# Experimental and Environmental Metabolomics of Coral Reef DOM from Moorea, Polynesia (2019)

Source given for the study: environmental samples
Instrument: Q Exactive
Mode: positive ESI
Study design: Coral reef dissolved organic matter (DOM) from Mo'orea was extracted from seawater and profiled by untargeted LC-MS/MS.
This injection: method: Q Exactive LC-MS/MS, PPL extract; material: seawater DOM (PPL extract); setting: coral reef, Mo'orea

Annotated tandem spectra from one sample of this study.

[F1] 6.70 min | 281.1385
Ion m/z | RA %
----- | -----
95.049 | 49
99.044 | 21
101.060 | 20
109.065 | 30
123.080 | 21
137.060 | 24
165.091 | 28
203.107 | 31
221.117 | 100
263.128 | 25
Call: Ion formula C15H21O5+; adduct and structure open.
Assigned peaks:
263.128: C15H19O4+ (loss of H2O)
221.117: C13H17O3+ (loss of C2H4O2)
203.107: C13H15O2+ (loss of C2H6O3)
137.060: C8H9O2+
109.065: C7H9O+
101.060: C5H9O2+
99.044: C5H7O2+
95.049: C6H7O+

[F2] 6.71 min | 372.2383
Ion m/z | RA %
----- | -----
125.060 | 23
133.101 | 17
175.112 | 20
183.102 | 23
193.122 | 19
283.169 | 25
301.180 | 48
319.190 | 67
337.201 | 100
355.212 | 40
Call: Ion C19H34NO6+, likely [M+NH4]+ of C19H30O6; structure open.
Assigned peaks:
355.212: C19H31O6+ (loss of NH3)
337.201: C19H29O5+ (loss of H2O + NH3)
319.190: C19H27O4+ (loss of 2 H2O + NH3)
301.180: C19H25O3+ (loss of H9NO3)
283.169: C19H23O2+ (loss of H11NO4)
193.122: C12H17O2+
183.102: C10H15O3+
175.112: C12H15O+
125.060: C7H9O2+

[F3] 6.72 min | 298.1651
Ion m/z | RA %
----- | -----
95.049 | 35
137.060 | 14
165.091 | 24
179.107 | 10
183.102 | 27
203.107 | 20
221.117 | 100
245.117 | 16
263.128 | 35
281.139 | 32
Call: Ion C15H24NO5+, likely [M+NH4]+ of C15H20O5; structure open.
Assigned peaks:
281.139: C15H21O5+ (loss of NH3)
263.128: C15H19O4+ (loss of H2O + NH3)
245.117: C15H17O3+ (loss of 2 H2O + NH3)
221.117: C13H17O3+ (loss of C2H7NO2)
203.107: C13H15O2+ (loss of C2H9NO3)
183.102: C10H15O3+
179.107: C11H15O2+
137.060: C8H9O2+
95.049: C6H7O+

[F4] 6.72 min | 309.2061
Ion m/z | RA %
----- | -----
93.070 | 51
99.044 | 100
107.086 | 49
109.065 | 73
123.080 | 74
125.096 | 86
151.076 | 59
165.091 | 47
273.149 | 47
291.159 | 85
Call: Ion formula C18H29O4+; adduct and structure open.
Assigned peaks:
151.076: C9H11O2+
109.065: C7H9O+
107.086: C8H11+
99.044: C5H7O2+
93.070: C7H9+

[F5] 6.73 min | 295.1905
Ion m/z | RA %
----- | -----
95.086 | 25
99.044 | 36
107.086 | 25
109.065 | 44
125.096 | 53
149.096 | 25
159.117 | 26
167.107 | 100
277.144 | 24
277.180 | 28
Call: Ion C17H27O4+, likely [M+H]+ of C17H26O4; structure open.
Assigned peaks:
277.180: C17H25O3+ (loss of H2O)
159.117: C12H15+
109.065: C7H9O+
107.086: C8H11+
99.044: C5H7O2+
95.086: C7H11+

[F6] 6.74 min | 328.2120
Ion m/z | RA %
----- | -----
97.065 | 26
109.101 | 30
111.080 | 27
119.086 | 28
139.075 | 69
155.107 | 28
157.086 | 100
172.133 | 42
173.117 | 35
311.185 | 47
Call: Ion formula C17H30NO5+; adduct and structure open.
Assigned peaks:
311.185: C17H27O5+ (loss of NH3)
173.117: C9H17O3+
172.133: C9H18NO2+
157.086: C8H13O3+
155.107: C9H15O2+
139.075: C8H11O2+
119.086: C9H11+
111.080: C7H11O+
109.101: C8H13+
97.065: C6H9O+

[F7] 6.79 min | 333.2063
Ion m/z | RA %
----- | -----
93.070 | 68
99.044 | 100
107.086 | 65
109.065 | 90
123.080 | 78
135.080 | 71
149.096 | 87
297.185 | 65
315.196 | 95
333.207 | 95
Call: Ion formula C20H29O4+; adduct and structure open.
Assigned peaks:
333.207: C20H29O4+ (precursor)
315.196: C20H27O3+ (loss of H2O)
297.185: C20H25O2+ (loss of 2 H2O)
109.065: C7H9O+
107.086: C8H11+
99.044: C5H7O2+
93.070: C7H9+

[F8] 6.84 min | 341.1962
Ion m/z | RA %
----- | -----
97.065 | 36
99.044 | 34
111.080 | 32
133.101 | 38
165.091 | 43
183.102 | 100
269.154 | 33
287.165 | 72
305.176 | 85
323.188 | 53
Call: Ion formula C18H29O6+; adduct and structure open.
Assigned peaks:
305.176: C18H25O4+ (loss of 2 H2O)
287.165: C18H23O3+ (loss of 3 H2O)
269.154: C18H21O2+ (loss of H8O4)
183.102: C10H15O3+
111.080: C7H11O+
99.044: C5H7O2+
97.065: C6H9O+

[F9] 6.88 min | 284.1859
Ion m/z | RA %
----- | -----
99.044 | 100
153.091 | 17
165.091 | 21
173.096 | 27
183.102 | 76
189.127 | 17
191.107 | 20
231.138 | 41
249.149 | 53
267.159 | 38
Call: Ion C15H26NO4+, likely [M+NH4]+ of C15H22O4; structure open.
Assigned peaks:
267.159: C15H23O4+ (loss of NH3)
249.149: C15H21O3+ (loss of H2O + NH3)
231.138: C15H19O2+ (loss of 2 H2O + NH3)
191.107: C12H15O2+ (loss of C3H11NO2)
189.127: C13H17O+ (loss of C2H9NO3)
183.102: C10H15O3+
173.096: C12H13O+
153.091: C9H13O2+
99.044: C5H7O2+

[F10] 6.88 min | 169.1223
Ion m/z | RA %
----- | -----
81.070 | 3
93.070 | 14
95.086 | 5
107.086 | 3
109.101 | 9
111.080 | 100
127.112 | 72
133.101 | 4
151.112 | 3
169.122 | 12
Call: Ion formula C10H17O2+; adduct and structure open.
Assigned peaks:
169.122: C10H17O2+ (precursor)
127.112: C8H15O+ (loss of C2H2O)
111.080: C7H11O+ (loss of C3H6O)
109.101: C8H13+ (loss of C2H4O2)
95.086: C7H11+ (loss of C3H6O2)
93.070: C7H9+ (loss of C3H8O2)

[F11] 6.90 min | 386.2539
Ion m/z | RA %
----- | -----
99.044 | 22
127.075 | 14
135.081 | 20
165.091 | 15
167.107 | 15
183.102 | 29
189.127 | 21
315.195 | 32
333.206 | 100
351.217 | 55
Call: Ion C20H36NO6+, likely [M+NH4]+ of C20H32O6; structure open.
Assigned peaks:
351.217: C20H31O5+ (loss of H2O + NH3)
333.206: C20H29O4+ (loss of 2 H2O + NH3)
315.195: C20H27O3+ (loss of H9NO3)
189.127: C13H17O+
183.102: C10H15O3+
127.075: C7H11O2+
99.044: C5H7O2+

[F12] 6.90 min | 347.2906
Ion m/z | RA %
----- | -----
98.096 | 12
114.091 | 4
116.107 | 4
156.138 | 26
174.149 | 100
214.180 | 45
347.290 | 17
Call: Ion formula C18H39N2O4+; adduct and structure open.
Assigned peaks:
347.290: C18H39N2O4+ (precursor)
214.180: C12H24NO2+
174.149: C9H20NO2+
156.138: C9H18NO+
116.107: C6H14NO+
98.096: C6H12N+

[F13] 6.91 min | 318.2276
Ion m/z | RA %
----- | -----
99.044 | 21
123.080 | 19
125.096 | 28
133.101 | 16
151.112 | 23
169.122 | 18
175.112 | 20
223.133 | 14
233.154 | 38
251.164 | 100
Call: Ion C16H32NO5+, likely [M+NH4]+ of C16H28O5; structure open.
Assigned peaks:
251.164: C15H23O3+ (loss of CH9NO2)
233.154: C15H21O2+ (loss of CH11NO3)
223.133: C13H19O3+ (loss of C3H13NO2)
169.122: C10H17O2+
151.112: C10H15O+
99.044: C5H7O2+

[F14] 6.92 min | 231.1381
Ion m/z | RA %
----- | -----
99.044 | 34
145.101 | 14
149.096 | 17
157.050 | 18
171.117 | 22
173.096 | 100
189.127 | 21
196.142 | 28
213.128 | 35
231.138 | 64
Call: Ion formula C15H19O2+; adduct and structure open. May be an in-source fragment of F9.
Assigned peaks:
231.138: C15H19O2+ (precursor)
213.128: C15H17O+ (loss of H2O)
189.127: C13H17O+ (loss of C2H2O)
173.096: C12H13O+ (loss of C3H6O)
171.117: C13H15+ (loss of C2H4O2)
99.044: C5H7O2+

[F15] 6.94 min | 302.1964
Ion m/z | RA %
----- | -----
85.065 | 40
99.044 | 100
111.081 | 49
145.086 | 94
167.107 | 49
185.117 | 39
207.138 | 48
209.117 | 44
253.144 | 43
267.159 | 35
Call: Ion C15H28NO5+, likely [M+NH4]+ of C15H24O5; structure open.
Assigned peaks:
267.159: C15H23O4+ (loss of H2O + NH3)
253.144: C14H21O4+ (loss of CH7NO)
209.117: C12H17O3+ (loss of C3H11NO2)
207.138: C13H19O2+ (loss of C2H9NO3)
185.117: C10H17O3+
111.081: C7H11O+
99.044: C5H7O2+
85.065: C5H9O+

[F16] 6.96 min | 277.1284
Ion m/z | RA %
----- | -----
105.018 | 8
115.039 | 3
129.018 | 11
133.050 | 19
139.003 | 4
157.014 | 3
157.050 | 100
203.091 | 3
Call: Putatively Triethyl citrate (C12H20O7, [M+H]+): CCOC(=O)CC(O)(CC(=O)OCC)C(=O)OCC.
Assigned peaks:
203.091: C9H15O5+ (loss of C3H6O2)
157.050: C7H9O4+
133.050: C5H9O4+
129.018: C5H5O4+
115.039: C5H7O3+
105.018: C3H5O4+

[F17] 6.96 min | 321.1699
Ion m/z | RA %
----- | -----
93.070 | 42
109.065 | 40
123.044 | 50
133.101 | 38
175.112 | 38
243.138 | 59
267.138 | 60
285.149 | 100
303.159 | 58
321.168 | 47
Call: Ion C18H25O5+, likely [M+H]+ of C18H24O5; structure open.
Assigned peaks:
321.168: C18H25O5+ (precursor)
303.159: C18H23O4+ (loss of H2O)
285.149: C18H21O3+ (loss of 2 H2O)
267.138: C18H19O2+ (loss of 3 H2O)
243.138: C16H19O2+ (loss of C2H6O3)
175.112: C12H15O+
123.044: C7H7O2+
109.065: C7H9O+
93.070: C7H9+

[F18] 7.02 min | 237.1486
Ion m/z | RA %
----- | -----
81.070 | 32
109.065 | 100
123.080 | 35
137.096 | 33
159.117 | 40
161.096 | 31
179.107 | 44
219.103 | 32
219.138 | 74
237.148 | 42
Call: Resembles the [M+H-2H2O]+ spectrum of Dihydroartemisinin (CC1CCC2C(C)C(O)OC3OC4(C)CCC1C32OO4, m/z 249.1485); the precursor differs by -C. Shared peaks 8, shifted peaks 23. Ion formula C14H21O3+. The formula is firmer than the structure.
Assigned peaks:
237.148: C14H21O3+ (precursor)
219.138: C14H19O2+ (loss of H2O)
179.107: C11H15O2+ (loss of C3H6O)
161.096: C11H13O+ (loss of C3H8O2)
159.117: C12H15+ (loss of C2H6O3)
137.096: C9H13O+
109.065: C7H9O+
81.070: C6H9+

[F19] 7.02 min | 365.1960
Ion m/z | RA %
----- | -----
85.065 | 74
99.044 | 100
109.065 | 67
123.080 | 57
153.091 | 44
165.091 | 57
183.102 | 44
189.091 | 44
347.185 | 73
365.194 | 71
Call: Ion formula C20H29O6+; adduct and structure open.
Assigned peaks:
365.194: C20H29O6+ (precursor)
347.185: C20H27O5+ (loss of H2O)
189.091: C12H13O2+
183.102: C10H15O3+
153.091: C9H13O2+
109.065: C7H9O+
99.044: C5H7O2+
85.065: C5H9O+

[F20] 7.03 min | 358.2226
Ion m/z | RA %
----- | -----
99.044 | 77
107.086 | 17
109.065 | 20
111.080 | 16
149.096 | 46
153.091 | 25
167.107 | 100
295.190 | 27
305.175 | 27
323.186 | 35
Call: Ion C18H32NO6+, likely [M+NH4]+ of C18H28O6; structure open.
Assigned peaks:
323.186: C18H27O5+ (loss of H2O + NH3)
305.175: C18H25O4+ (loss of 2 H2O + NH3)
295.190: C17H27O4+ (loss of CH5NO2)
153.091: C9H13O2+
111.080: C7H11O+
109.065: C7H9O+
107.086: C8H11+
99.044: C5H7O2+
